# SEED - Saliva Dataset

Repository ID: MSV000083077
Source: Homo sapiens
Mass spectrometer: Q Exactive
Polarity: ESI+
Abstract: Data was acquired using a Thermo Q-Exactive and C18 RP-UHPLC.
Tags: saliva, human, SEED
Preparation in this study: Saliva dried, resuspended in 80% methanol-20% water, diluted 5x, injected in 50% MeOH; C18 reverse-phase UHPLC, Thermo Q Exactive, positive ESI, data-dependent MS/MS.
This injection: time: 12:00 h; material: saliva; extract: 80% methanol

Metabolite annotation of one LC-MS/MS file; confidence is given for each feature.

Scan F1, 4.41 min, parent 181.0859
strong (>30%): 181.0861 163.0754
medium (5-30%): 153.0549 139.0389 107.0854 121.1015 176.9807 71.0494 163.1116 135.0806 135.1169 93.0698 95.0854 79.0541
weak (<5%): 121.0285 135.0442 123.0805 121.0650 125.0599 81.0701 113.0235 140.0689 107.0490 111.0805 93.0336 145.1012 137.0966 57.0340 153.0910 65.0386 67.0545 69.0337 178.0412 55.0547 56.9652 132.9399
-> Likely formula C10H12O3 ([M+H]+, ion C10H13O3+). Confidence 0.78.
Annotated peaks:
  181.0861 C10H13O3+ (precursor)
  163.0754 C10H11O2+ loss of H2O
  153.0910 C9H13O2+ loss of CO
  153.0549 C8H9O3+ loss of C2H4
  139.0389 C7H7O3+ loss of C3H6
  137.0966 C9H13O+ loss of CO2
  135.0806 C9H11O+ loss of CH2O2
  135.0442 C8H7O2+ loss of C2H6O
  125.0599 C7H9O2+ loss of C3H4O
  123.0805 C8H11O+ loss of C2H2O2
  121.0650 C8H9O+ loss of C2H4O2
  121.0285 C7H5O2+ loss of C3H8O
  113.0235 C5H5O3+ loss of C5H8
  111.0805 C7H11O+ loss of C3H2O2
  107.0854 C8H11+ loss of C2H2O3
  107.0490 C7H7O+ loss of C3H6O2
  95.0854 C7H11+ loss of C3H2O3
  93.0698 C7H9+ loss of C3H4O3
  93.0336 C6H5O+ loss of C4H8O2
  81.0701 C6H9+
  79.0541 C6H7+
  71.0494 C4H7O+
  69.0337 C4H5O+
  67.0545 C5H7+
  65.0386 C5H5+
  57.0340 C3H5O+
  55.0547 C4H7+
Ranked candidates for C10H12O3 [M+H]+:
  1-(2,4-Dihydroxyphenyl)-1-butanone, CCCC(=O)c1ccc(O)cc1O (7%)
  4-hydroxy-6-[(E)-pent-1-enyl]pyran-2-one, CCCC=Cc1cc(O)cc(=O)o1 (5%)
  something else (88%)

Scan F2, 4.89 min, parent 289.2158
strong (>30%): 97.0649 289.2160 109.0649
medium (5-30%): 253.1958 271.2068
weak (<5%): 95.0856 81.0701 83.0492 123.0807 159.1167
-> Testosterone, C19H28O2, [M+H]+, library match (level 2). SMILES C1CC2C3CCC4=CC(=O)CCC4(C)C3CCC2(C)C1O. Belongs to Lipids and lipid-like molecules / Steroids and steroid derivatives.
Annotated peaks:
  289.2160 C19H29O2+ (precursor)
  271.2068 C19H27O+ loss of H2O
  253.1958 C19H25+ loss of 2 H2O
  159.1167 C12H15+
  123.0807 C8H11O+
  109.0649 C7H9O+
  97.0649 C6H9O+
  95.0856 C7H11+
  83.0492 C5H7O+
  81.0701 C6H9+

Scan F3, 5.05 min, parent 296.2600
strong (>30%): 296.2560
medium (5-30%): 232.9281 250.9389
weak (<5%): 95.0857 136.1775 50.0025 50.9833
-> Unknown.

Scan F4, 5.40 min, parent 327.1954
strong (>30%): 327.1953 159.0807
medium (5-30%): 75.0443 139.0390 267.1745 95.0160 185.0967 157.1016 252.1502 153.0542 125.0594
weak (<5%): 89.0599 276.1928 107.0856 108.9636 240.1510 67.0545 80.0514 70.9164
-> Best ion formula, uncertain: C21H27O3+. Confidence 0.89.
Annotated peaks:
  327.1953 C21H27O3+ (precursor)
  267.1745 C19H23O+ loss of C2H4O2
  185.0967 C13H13O+
  159.0807 C11H11O+
  157.1016 C12H13+
  153.0542 C8H9O3+
  139.0390 C7H7O3+
  125.0594 C7H9O2+
  75.0443 C3H7O2+

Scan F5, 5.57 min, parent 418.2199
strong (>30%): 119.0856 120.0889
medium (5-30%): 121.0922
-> Unknown.

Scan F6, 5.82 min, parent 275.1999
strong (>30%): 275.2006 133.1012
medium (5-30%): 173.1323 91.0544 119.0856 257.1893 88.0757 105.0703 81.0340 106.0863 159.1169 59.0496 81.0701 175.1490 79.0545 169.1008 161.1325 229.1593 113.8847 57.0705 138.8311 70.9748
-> The ion is C18H27O2+. Confidence 0.98.
Annotated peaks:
  275.2006 C18H27O2+ (precursor)
  257.1893 C18H25O+ loss of H2O
  229.1593 C16H21O+ loss of C2H6O
  175.1490 C13H19+
  173.1323 C13H17+
  161.1325 C12H17+
  159.1169 C12H15+
  133.1012 C10H13+
  119.0856 C9H11+
  105.0703 C8H9+
  91.0544 C7H7+
  81.0701 C6H9+
  81.0340 C5H5O+
  79.0545 C6H7+
  59.0496 C3H7O+
  57.0705 C4H9+

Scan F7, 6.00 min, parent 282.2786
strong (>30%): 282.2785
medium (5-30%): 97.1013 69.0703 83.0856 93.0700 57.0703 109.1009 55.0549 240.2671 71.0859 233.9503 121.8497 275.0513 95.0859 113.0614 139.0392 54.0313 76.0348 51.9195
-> The ion is C18H36NO+. Confidence 0.99.
Annotated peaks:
  282.2785 C18H36NO+ (precursor)
  109.1009 C8H13+
  97.1013 C7H13+
  95.0859 C7H11+
  93.0700 C7H9+
  83.0856 C6H11+
  71.0859 C5H11+
  69.0703 C5H9+
  57.0703 C4H9+
  55.0549 C4H7+

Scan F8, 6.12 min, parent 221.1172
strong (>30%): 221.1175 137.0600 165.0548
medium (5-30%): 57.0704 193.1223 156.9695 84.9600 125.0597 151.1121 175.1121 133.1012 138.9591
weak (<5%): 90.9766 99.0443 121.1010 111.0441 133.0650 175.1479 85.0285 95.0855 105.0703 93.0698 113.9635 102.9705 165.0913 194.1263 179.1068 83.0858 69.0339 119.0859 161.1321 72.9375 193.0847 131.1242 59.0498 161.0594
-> The ion is C13H17O3+. Confidence 1.00.
Annotated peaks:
  221.1175 C13H17O3+ (precursor)
  193.1223 C12H17O2+ loss of CO
  179.1068 C11H15O2+ loss of C2H2O
  175.1121 C12H15O+ loss of CH2O2
  165.0913 C10H13O2+ loss of C3H4O
  165.0548 C9H9O3+ loss of C4H8
  161.0594 C10H9O2+ loss of C3H8O
  151.1121 C10H15O+ loss of C3H2O2
  137.0600 C8H9O2+ loss of C5H8O
  133.1012 C10H13+ loss of C3H4O3
  133.0650 C9H9O+ loss of C4H8O2
  125.0597 C7H9O2+ loss of C6H8O
  121.1010 C9H13+
  119.0859 C9H11+
  111.0441 C6H7O2+
  105.0703 C8H9+
  99.0443 C5H7O2+
  95.0855 C7H11+
  93.0698 C7H9+
  85.0285 C4H5O2+
  83.0858 C6H11+
  69.0339 C4H5O+
  59.0498 C3H7O+
  57.0704 C4H9+

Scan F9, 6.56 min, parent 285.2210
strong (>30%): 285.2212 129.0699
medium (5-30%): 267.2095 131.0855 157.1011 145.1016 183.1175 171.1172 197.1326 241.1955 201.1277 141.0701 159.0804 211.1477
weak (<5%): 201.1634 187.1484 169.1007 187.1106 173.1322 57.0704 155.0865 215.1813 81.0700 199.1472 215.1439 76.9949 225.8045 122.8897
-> The ion is C20H29O+. Confidence 1.00.
Annotated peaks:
  285.2212 C20H29O+ (precursor)
  241.1955 C18H25+ loss of C2H4O
  215.1439 C15H19O+ loss of C5H10
  211.1477 C16H19+ loss of C4H10O
  201.1634 C15H21+ loss of C5H8O
  201.1277 C14H17O+ loss of C6H12
  197.1326 C15H17+ loss of C5H12O
  187.1484 C14H19+ loss of C6H10O
  183.1175 C14H15+
  173.1322 C13H17+
  171.1172 C13H15+
  169.1007 C13H13+
  159.0804 C11H11O+
  157.1011 C12H13+
  155.0865 C12H11+
  145.1016 C11H13+
  141.0701 C11H9+
  131.0855 C10H11+
  129.0699 C10H9+
  81.0700 C6H9+
  57.0704 C4H9+

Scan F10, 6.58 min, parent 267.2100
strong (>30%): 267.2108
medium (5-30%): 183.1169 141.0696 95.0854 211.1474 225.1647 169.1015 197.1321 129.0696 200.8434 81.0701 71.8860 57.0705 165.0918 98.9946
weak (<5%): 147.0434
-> The ion is C20H27+. Confidence 0.97.
Annotated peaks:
  267.2108 C20H27+ (precursor)
  225.1647 C17H21+ loss of C3H6
  211.1474 C16H19+ loss of C4H8
  197.1321 C15H17+ loss of C5H10
  183.1169 C14H15+ loss of C6H12
  169.1015 C13H13+ loss of C7H14
  141.0696 C11H9+
  129.0696 C10H9+
  95.0854 C7H11+
  81.0701 C6H9+
  57.0705 C4H9+
Ranked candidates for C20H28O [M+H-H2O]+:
  Dehydroabietal, CC(C)c1ccc2c(c1)CCC1C(C)(C=O)CCCC21C (21%)
  something else (79%)

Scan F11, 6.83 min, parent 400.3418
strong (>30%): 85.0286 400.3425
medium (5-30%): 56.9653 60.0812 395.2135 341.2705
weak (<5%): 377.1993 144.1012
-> The ion is C23H46NO4+. Likely class: Fatty Acyls. Confidence 1.00.
Annotated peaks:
  400.3425 C23H46NO4+ (precursor)
  341.2705 C20H37O4+ loss of C3H9N
  85.0286 C4H5O2+
  60.0812 C3H10N+

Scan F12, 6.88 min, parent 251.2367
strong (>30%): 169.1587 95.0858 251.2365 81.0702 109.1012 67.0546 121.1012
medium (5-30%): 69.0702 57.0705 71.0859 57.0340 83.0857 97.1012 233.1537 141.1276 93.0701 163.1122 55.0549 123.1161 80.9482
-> The ion is C17H31O+. Likely class: Organooxygen compounds. Confidence 1.00.
Annotated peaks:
  251.2365 C17H31O+ (precursor)
  169.1587 C11H21O+ loss of C6H10
  141.1276 C9H17O+
  123.1161 C9H15+
  121.1012 C9H13+
  109.1012 C8H13+
  97.1012 C7H13+
  95.0858 C7H11+
  93.0701 C7H9+
  83.0857 C6H11+
  81.0702 C6H9+
  71.0859 C5H11+
  69.0702 C5H9+
  67.0546 C5H7+
  57.0705 C4H9+
  57.0340 C3H5O+
  55.0549 C4H7+
